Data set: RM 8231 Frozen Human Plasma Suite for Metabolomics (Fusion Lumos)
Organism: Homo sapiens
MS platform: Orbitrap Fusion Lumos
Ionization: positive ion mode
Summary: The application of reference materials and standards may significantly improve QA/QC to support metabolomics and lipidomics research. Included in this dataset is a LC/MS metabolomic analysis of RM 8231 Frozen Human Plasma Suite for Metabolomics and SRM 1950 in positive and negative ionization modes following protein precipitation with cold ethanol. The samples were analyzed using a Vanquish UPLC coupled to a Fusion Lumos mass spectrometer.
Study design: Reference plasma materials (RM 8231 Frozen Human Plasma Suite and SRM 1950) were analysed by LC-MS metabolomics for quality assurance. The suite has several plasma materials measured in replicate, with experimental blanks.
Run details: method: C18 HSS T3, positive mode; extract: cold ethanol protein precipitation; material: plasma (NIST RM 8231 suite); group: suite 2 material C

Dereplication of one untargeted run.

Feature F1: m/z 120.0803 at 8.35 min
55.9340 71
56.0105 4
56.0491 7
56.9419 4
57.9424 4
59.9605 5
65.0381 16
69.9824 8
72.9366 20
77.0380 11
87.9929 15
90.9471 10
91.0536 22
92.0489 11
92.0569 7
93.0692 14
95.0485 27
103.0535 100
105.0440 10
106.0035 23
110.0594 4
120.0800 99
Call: Ion formula C8H10N+; adduct and structure open.

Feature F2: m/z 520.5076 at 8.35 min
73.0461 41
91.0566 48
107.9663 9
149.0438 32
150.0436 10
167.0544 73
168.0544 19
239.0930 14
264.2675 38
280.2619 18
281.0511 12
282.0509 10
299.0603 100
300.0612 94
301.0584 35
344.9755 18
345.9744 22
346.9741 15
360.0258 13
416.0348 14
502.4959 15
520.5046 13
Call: ceramide; Cer 18:1;O2/16:0; C34H67NO3; [M+H-H2O]+. Double-bond positions are not determined.

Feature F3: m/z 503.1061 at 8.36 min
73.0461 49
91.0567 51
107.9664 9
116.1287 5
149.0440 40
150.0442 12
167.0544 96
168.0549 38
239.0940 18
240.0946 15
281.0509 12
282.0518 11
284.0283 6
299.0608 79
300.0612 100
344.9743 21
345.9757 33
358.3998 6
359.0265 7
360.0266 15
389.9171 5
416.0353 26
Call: No confident match or formula.

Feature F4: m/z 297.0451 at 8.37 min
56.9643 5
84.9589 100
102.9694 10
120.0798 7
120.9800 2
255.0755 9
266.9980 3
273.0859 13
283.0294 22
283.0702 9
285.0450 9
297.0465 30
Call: Unassigned.

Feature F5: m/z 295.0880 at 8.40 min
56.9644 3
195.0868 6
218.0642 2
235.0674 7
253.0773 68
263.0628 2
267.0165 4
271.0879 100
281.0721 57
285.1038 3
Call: Unassigned.

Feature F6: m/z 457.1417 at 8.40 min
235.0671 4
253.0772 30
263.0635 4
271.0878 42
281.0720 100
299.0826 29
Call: Unknown.

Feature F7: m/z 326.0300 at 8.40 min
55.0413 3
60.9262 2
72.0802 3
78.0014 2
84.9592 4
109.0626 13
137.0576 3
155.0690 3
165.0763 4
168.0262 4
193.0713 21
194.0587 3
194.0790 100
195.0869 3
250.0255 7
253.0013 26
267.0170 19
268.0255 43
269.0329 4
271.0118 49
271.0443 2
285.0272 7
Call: Unassigned.

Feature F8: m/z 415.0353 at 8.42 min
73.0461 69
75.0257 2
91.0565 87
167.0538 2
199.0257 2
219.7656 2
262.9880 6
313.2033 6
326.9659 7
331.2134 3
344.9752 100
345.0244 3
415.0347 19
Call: Unassigned.

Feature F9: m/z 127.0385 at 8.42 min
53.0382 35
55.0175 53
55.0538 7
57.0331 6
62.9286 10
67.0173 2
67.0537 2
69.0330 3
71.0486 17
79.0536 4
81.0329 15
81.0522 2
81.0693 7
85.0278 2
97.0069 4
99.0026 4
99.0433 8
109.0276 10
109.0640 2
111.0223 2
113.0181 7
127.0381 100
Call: Ion formula C6H7O3+; adduct and structure open.

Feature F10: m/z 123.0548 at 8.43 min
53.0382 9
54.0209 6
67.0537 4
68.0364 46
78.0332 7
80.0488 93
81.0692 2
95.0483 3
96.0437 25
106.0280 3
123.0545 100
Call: Formula C6H6N2O, ion [M+H]+. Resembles Nicotinamide (NC(=O)c1cccnc1) but not peak for peak; possibly an isomer. Alternative with the same formula: Isonicotinamide (NC(=O)c1ccncc1). Belongs to Pyridines and derivatives.

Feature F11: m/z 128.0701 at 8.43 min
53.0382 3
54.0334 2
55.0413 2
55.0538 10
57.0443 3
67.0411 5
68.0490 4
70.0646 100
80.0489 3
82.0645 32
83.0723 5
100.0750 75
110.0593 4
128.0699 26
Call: Ion formula C6H10NO2+; adduct and structure open.

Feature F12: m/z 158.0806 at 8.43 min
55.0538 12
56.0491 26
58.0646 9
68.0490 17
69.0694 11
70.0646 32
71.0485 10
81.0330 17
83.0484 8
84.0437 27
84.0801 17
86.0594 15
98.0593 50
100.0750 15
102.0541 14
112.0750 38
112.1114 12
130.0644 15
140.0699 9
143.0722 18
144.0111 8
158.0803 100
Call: Ion C7H12NO3+, likely [M+H]+ of C7H11NO3; structure open.
Candidates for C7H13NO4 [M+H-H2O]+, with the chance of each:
Calistegin B2, OC1C2CCC(O)(N2)C(O)C1O (0.15)
other (0.85)

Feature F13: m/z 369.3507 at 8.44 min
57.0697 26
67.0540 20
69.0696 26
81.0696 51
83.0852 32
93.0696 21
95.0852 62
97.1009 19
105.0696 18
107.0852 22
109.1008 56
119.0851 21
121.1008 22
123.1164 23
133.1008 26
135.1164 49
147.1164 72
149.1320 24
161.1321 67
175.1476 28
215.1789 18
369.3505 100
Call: Ion formula C27H45+; adduct and structure open. Class: Steroids and steroid derivatives.
Candidates, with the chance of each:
Cholestan-3-One, CC(C)CCCC(C)C1CCC2C3CCC4CC(=O)CCC4(C)C3CCC12C as [M+H-H2O]+ (0.18)
5-beta-cholestan-3-beta,6-beta-diol, CC(C)CCCC(C)C1CCC2C3CC(O)C4CC(O)CCC4(C)C3CCC12C as [M+H-2H2O]+ (0.07)
5beta-cholestane-3alpha,7alpha-diol, CC(C)CCCC(C)C1CCC2C3C(O)CC4CC(O)CCC4(C)C3CCC12C as [M+H-2H2O]+ (0.06)
5alpha-Hydroxycholesterol, CC(C)CCCC(C)C1CCC2C3CCC4(O)CC(O)CCC4(C)C3CCC12C as [M+H-2H2O]+ (0.06)
CC(C)CCCC(C)C1CCC2C3CCC4CC(O)CC(O)C4(C)C3CCC12C as [M+H-2H2O]+ (0.05)
other (0.58)

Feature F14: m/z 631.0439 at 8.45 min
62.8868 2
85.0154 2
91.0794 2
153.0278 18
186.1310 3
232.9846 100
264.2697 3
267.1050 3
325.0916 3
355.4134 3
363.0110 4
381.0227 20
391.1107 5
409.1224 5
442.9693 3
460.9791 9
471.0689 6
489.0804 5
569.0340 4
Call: Unknown.

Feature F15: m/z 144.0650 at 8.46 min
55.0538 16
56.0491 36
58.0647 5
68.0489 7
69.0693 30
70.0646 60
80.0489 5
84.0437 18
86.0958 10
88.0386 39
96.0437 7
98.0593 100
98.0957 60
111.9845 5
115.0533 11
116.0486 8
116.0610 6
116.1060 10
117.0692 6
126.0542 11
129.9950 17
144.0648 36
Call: Ion formula C6H10NO3+; adduct and structure open.

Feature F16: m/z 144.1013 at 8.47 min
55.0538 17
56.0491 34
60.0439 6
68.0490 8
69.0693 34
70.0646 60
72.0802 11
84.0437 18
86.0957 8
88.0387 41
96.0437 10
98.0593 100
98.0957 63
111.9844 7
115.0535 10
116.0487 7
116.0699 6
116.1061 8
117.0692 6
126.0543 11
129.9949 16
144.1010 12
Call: Ion formula C7H14NO2+; adduct and structure open.

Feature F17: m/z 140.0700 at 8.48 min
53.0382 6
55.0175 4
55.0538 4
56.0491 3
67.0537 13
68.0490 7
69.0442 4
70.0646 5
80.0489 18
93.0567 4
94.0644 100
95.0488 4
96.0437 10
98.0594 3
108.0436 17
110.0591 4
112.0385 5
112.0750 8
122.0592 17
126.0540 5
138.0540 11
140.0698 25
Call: Ion formula C7H10NO2+; adduct and structure open.

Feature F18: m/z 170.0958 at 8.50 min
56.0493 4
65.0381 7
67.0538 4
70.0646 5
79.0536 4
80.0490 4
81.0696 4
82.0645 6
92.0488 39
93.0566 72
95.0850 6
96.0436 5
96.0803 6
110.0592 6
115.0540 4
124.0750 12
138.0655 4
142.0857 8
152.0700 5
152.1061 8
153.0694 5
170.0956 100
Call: Ion formula C12H12N+; adduct and structure open. Class: Benzene and substituted derivatives.

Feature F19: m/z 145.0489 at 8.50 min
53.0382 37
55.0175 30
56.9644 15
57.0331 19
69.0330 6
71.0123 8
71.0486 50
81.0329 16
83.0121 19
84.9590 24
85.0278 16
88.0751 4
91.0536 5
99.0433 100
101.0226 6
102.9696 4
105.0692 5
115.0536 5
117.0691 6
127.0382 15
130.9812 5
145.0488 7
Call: Ion formula C6H9O4+; adduct and structure open.

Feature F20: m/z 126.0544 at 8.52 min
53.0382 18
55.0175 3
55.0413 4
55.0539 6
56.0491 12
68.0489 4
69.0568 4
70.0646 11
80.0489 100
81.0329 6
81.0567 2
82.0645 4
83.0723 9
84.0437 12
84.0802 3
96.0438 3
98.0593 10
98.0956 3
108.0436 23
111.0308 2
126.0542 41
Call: Ion C6H8NO2+, likely [M+H]+ of C6H7NO2; structure open.
Candidates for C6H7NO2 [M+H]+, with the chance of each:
4-Aminocatechol, Nc1ccc(O)c(O)c1 (0.12)
4-iminocyclohexa-1,5-diene-1,3-diol, N=C1C=CC(O)=CC1O (0.04)
3-aminobenzene-1,2-diol, Nc1cccc(O)c1O (0.03)
other (0.81)

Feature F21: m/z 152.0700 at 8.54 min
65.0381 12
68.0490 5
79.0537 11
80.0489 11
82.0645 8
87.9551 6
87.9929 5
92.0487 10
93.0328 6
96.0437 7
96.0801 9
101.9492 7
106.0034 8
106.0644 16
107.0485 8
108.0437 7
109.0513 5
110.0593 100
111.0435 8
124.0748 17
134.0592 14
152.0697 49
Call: Ion formula C8H10NO2+; adduct and structure open.

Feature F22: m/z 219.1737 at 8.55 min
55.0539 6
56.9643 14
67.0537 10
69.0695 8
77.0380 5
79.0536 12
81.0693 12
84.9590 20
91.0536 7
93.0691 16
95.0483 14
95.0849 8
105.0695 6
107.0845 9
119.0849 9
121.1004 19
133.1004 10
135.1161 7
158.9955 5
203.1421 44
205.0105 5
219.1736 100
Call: Ion formula C15H23O+; adduct and structure open.
Candidates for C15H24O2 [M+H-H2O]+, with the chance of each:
3,5-Di-tert-butyl-4-hydroxybenzyl alcohol, CC(C)(C)c1cc(CO)cc(C(C)(C)C)c1O (0.28)
other (0.72)

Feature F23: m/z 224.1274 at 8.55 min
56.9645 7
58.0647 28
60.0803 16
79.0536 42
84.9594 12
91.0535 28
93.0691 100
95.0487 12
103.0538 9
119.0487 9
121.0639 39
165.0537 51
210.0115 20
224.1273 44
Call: Ion formula C12H18NO3+; adduct and structure open.
Candidates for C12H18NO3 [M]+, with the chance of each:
tyrosine betaine, C[N+](C)(C)C(Cc1ccc(O)cc1)C(=O)O (0.10)
C[N+](C)(C)CC(OC(=O)O)c1ccccc1 (in silico) (0.05)
other (0.85)

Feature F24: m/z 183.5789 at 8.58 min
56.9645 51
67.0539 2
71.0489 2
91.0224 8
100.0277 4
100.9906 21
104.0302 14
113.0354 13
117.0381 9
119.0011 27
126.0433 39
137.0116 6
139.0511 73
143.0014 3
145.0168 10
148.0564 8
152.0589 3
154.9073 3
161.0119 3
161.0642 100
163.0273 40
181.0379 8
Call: Not annotated.

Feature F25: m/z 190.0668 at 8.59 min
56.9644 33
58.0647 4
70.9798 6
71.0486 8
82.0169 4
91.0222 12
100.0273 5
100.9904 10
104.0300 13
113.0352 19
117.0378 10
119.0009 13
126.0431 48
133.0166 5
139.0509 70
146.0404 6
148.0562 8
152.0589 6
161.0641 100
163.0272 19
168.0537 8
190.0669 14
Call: Unknown.
